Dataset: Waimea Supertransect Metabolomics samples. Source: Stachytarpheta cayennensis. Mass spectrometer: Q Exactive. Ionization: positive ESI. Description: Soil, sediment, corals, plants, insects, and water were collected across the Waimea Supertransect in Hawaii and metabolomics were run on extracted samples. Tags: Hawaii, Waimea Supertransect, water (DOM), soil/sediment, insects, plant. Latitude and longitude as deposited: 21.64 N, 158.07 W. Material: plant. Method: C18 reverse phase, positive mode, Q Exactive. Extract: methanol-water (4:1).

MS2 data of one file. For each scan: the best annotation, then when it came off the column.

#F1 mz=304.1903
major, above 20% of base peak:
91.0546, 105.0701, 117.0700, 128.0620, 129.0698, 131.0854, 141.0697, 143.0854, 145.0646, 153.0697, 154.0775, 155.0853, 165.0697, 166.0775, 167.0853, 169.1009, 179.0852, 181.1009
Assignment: Ion C18H26NO3+, likely [M+NH4]+ of C18H22O3; structure open. Retention 326 s.
Annotated peaks: 91.0546 C7H7+; 105.0701 C8H9+; 117.0700 C9H9+; 128.0620 C10H8+•; 129.0698 C10H9+; 131.0854 C10H11+; 141.0697 C11H9+; 143.0854 C11H11+; 145.0646 C10H9O+; 153.0697 C12H9+; 154.0775 C12H10+•; 155.0853 C12H11+; 165.0697 C13H9+; 166.0775 C13H10+•; 167.0853 C13H11+; 169.1009 C13H13+

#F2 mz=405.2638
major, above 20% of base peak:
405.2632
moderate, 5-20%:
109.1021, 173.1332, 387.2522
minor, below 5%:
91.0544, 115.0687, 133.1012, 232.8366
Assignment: Ion formula probably C24H37O5+. Retention 343 s.
Structure candidates for C24H36O5 [M+H]+, most likely first: C=C1OCC=C1C1CC2C(C)(CCC3C(C)(COC(=O)CC)C(O)CCC23C)O1, p=0.12; CC12CCC3(CC1CCC1C2CCC24COC2(CCC(=O)O)CCC14)OCCO3, p=0.04; not listed, p=0.84
Annotated peaks: 91.0544 C7H7+; 109.1021 C8H13+; 133.1012 C10H13+; 173.1332 C13H17+; 387.2522 C24H35O4+ loss of H2O; 405.2632 C24H37O5+ (precursor)

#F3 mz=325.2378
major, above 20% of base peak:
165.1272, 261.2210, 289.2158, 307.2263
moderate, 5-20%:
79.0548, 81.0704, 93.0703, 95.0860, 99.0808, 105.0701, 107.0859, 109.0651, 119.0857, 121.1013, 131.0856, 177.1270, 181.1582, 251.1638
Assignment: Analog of FA 18:2;O; mass difference +27.9949, +CO. 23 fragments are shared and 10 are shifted. So [M+H]+ of C19H32O4. The link is tentative. Retention 354 s.
Annotated peaks: 79.0548 C6H7+; 81.0704 C6H9+; 93.0703 C7H9+; 95.0860 C7H11+; 99.0808 C6H11O+; 105.0701 C8H9+; 107.0859 C8H11+; 109.0651 C7H9O+; 119.0857 C9H11+; 121.1013 C9H13+; 131.0856 C10H11+; 165.1272 C11H17O+; 177.1270 C12H17O+; 181.1582 C12H21O+; 251.1638 C15H23O3+ loss of C4H10O; 261.2210 C18H29O+ loss of CH2O2 + H2O; 289.2158 C19H29O2+ loss of 2 H2O; 307.2263 C19H31O3+ loss of H2O

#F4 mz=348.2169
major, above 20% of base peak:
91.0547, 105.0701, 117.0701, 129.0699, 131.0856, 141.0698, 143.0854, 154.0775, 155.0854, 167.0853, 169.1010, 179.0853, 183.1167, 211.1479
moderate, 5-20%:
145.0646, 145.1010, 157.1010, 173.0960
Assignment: Composition C20H30NO4+; not identified further. Retention 363 s.
Annotated peaks: 91.0547 C7H7+; 105.0701 C8H9+; 117.0701 C9H9+; 129.0699 C10H9+; 131.0856 C10H11+; 141.0698 C11H9+; 143.0854 C11H11+; 145.0646 C10H9O+; 145.1010 C11H13+; 154.0775 C12H10+•; 155.0854 C12H11+; 157.1010 C12H13+; 167.0853 C13H11+; 169.1010 C13H13+; 173.0960 C12H13O+; 179.0853 C14H11+; 183.1167 C14H15+; 211.1479 C16H19+

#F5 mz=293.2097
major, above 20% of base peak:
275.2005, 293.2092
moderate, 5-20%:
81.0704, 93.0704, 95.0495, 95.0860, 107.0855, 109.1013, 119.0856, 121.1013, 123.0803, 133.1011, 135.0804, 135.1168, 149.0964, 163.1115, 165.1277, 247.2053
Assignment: C18H28O3, [M+H]+: 8-[3-oxo-2-[(E)-pent-2-enyl]cyclopenten-1-yl]octanoic acid or an isomer (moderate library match). CCC=CCC1=C(CCCCCCCC(=O)O)CCC1=O. Compound class: Fatty Acyls. Retention 343 s.
Annotated peaks: 81.0704 C6H9+; 93.0704 C7H9+; 95.0495 C6H7O+; 95.0860 C7H11+; 107.0855 C8H11+; 109.1013 C8H13+; 119.0856 C9H11+; 121.1013 C9H13+; 123.0803 C8H11O+; 133.1011 C10H13+; 135.0804 C9H11O+; 135.1168 C10H15+; 149.0964 C10H13O+; 163.1115 C11H15O+; 247.2053 C17H27O+ loss of CH2O2; 275.2005 C18H27O2+ loss of H2O; 293.2092 C18H29O3+ (precursor)

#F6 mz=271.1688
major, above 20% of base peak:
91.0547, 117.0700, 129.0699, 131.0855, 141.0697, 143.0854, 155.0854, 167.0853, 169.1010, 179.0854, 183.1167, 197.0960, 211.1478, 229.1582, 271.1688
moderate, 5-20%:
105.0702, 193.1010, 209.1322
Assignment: Composition C18H23O2+; not identified further. Retention 362 s.
Annotated peaks: 91.0547 C7H7+; 105.0702 C8H9+; 117.0700 C9H9+; 129.0699 C10H9+; 131.0855 C10H11+; 141.0697 C11H9+; 143.0854 C11H11+; 155.0854 C12H11+; 167.0853 C13H11+; 169.1010 C13H13+; 183.1167 C14H15+ loss of C4H8O2; 193.1010 C15H13+ loss of C3H10O2; 197.0960 C14H13O+ loss of C4H10O; 209.1322 C16H17+ loss of C2H6O2; 211.1478 C16H19+ loss of C2H4O2; 229.1582 C16H21O+ loss of C2H2O; 271.1688 C18H23O2+ (precursor)

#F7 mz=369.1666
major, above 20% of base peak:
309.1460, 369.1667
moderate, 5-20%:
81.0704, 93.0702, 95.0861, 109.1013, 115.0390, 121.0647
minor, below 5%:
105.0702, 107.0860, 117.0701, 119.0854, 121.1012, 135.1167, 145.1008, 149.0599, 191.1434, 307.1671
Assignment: Ion C20H26NaO5+, likely [M+Na]+ of C20H26O5; structure open. Retention 325 s.
Annotated peaks: 81.0704 C6H9+; 93.0702 C7H9+; 95.0861 C7H11+; 105.0702 C8H9+; 107.0860 C8H11+; 109.1013 C8H13+; 115.0390 C5H7O3+; 117.0701 C9H9+; 119.0854 C9H11+; 121.0647 C8H9O+; 121.1012 C9H13+; 135.1167 C10H15+; 145.1008 C11H13+; 149.0599 C9H9O2+; 191.1434 C13H19O+; 307.1671 C19H24NaO2+ loss of CH2O3; 309.1460 C18H22NaO3+ loss of C2H4O2; 369.1667 C20H26NaO5+ (precursor)

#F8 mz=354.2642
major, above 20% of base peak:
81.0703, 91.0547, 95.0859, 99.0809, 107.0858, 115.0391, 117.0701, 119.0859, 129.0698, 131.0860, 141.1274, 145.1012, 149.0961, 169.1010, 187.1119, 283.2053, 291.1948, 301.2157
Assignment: Composition C20H36NO4+; not identified further. Retention 320 s.
Annotated peaks: 81.0703 C6H9+; 91.0547 C7H7+; 95.0859 C7H11+; 99.0809 C6H11O+; 107.0858 C8H11+; 115.0391 C5H7O3+; 117.0701 C9H9+; 119.0859 C9H11+; 129.0698 C10H9+; 131.0860 C10H11+; 141.1274 C9H17O+; 145.1012 C11H13+; 149.0961 C10H13O+; 169.1010 C13H13+; 187.1119 C13H15O+; 283.2053 C20H27O+ loss of H9NO3; 291.1948 C18H27O3+ loss of C2H9NO; 301.2157 C20H29O2+ loss of 2 H2O + NH3

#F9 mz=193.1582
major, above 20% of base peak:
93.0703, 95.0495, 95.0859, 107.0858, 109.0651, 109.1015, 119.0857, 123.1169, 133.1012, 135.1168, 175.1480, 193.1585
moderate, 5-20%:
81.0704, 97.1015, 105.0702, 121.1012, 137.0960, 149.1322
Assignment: Composition C13H21O+; not identified further. Retention 372 s.
Structure candidates for C13H20O [M+H]+, most likely first: beta-ionone, CC(=O)C=CC1=C(C)CCCC1(C)C, p=0.11; pseudoionone, CC(=O)C=CC=C(C)CCC=C(C)C, p=0.06; not listed, p=0.83
Annotated peaks: 81.0704 C6H9+; 93.0703 C7H9+; 95.0495 C6H7O+ loss of C7H14; 95.0859 C7H11+ loss of C6H10O; 97.1015 C7H13+ loss of C6H8O; 105.0702 C8H9+ loss of C5H12O; 107.0858 C8H11+ loss of C5H10O; 109.0651 C7H9O+ loss of C6H12; 109.1015 C8H13+ loss of C5H8O; 119.0857 C9H11+ loss of C4H10O; 121.1012 C9H13+ loss of C4H8O; 123.1169 C9H15+ loss of C4H6O; 133.1012 C10H13+ loss of C3H8O; 135.1168 C10H15+ loss of C3H6O; 137.0960 C9H13O+ loss of C4H8; 149.1322 C11H17+ loss of C2H4O; 175.1480 C13H19+ loss of H2O; 193.1585 C13H21O+ (precursor)

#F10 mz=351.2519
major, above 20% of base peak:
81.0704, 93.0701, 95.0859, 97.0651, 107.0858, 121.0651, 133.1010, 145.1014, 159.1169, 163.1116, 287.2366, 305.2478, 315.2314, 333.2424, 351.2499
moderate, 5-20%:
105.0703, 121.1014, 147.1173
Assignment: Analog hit: FA 18:2;O3 | [M+H-2H2O]+ | delta +58.0419 | +C3H6O. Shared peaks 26, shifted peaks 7. Ion formula C21H35O4+. The formula is firmer than the structure. Retention 384 s.
Annotated peaks: 81.0704 C6H9+; 93.0701 C7H9+; 95.0859 C7H11+; 97.0651 C6H9O+; 105.0703 C8H9+; 107.0858 C8H11+; 121.0651 C8H9O+; 121.1014 C9H13+; 133.1010 C10H13+; 145.1014 C11H13+; 147.1173 C11H15+; 159.1169 C12H15+; 163.1116 C11H15O+; 287.2366 C20H31O+ loss of CH2O2 + H2O; 305.2478 C20H33O2+ loss of CH2O2; 315.2314 C21H31O2+ loss of 2 H2O; 333.2424 C21H33O3+ loss of H2O; 351.2499 C21H35O4+ (precursor)

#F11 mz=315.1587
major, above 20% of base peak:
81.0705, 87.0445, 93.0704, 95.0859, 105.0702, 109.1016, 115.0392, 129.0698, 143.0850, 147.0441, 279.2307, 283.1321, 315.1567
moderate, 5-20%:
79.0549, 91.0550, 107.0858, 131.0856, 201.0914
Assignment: Composition C19H23O4+; not identified further. Retention 329 s.
Annotated peaks: 79.0549 C6H7+; 81.0705 C6H9+; 87.0445 C4H7O2+; 91.0550 C7H7+; 93.0704 C7H9+; 95.0859 C7H11+; 105.0702 C8H9+; 107.0858 C8H11+; 109.1016 C8H13+; 115.0392 C5H7O3+; 129.0698 C10H9+; 131.0856 C10H11+; 143.0850 C11H11+; 147.0441 C9H7O2+; 201.0914 C13H13O2+; 283.1321 C18H19O3+ loss of CH4O; 315.1567 C19H23O4+ (precursor)

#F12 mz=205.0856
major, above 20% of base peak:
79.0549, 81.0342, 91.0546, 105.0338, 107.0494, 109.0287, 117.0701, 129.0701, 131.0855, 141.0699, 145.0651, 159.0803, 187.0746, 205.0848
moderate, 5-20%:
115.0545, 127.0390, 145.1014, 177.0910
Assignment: Composition C12H13O3+; not identified further. Retention 334 s.
Annotated peaks: 79.0549 C6H7+; 81.0342 C5H5O+; 91.0546 C7H7+; 105.0338 C7H5O+; 107.0494 C7H7O+ loss of C5H6O2; 109.0287 C6H5O2+ loss of C6H8O; 115.0545 C9H7+ loss of C3H6O3; 117.0701 C9H9+ loss of C3H4O3; 127.0390 C6H7O3+ loss of C6H6; 129.0701 C10H9+ loss of C2H4O3; 131.0855 C10H11+ loss of C2H2O3; 141.0699 C11H9+ loss of CH2O2 + H2O; 145.0651 C10H9O+ loss of C2H4O2; 159.0803 C11H11O+ loss of CH2O2; 177.0910 C11H13O2+ loss of CO; 187.0746 C12H11O2+ loss of H2O; 205.0848 C12H13O3+ (precursor)

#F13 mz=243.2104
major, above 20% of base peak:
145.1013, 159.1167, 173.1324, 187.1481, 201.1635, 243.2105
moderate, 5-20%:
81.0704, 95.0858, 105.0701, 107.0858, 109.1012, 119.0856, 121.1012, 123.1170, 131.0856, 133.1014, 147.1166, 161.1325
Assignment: Composition C18H27+; not identified further. Retention 341 s.
Structure candidates for C18H28O [M+H-H2O]+, most likely first: CCC=CCC=CCC=CC=CC(O)CC=CCC (in silico), p=0.04; CCC=CCC=CC=CC(O)CC=CCC=CCC (in silico), p=0.03; CCC=CCC=CCC=CCC=CC=CC(O)CC (in silico), p=0.03; not listed, p=0.90
Annotated peaks: 81.0704 C6H9+; 95.0858 C7H11+; 105.0701 C8H9+; 107.0858 C8H11+; 109.1012 C8H13+; 119.0856 C9H11+; 121.1012 C9H13+; 123.1170 C9H15+; 131.0856 C10H11+; 133.1014 C10H13+; 145.1013 C11H13+ loss of C7H14; 147.1166 C11H15+ loss of C7H12; 159.1167 C12H15+ loss of C6H12; 161.1325 C12H17+ loss of C6H10; 173.1324 C13H17+ loss of C5H10; 187.1481 C14H19+ loss of C4H8; 201.1635 C15H21+ loss of C3H6; 243.2105 C18H27+ (precursor)

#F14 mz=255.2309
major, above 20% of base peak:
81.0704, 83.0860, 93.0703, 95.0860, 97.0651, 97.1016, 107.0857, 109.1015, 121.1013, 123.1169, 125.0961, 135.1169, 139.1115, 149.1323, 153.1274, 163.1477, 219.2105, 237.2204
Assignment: Composition C16H31O2+; not identified further. Class: Fatty Acyls. Retention 357 s.
Annotated peaks: 81.0704 C6H9+; 83.0860 C6H11+; 93.0703 C7H9+; 95.0860 C7H11+; 97.0651 C6H9O+; 97.1016 C7H13+; 107.0857 C8H11+; 109.1015 C8H13+; 121.1013 C9H13+; 123.1169 C9H15+; 125.0961 C8H13O+; 135.1169 C10H15+; 139.1115 C9H15O+; 153.1274 C10H17O+; 219.2105 C16H27+ loss of 2 H2O; 237.2204 C16H29O+ loss of H2O
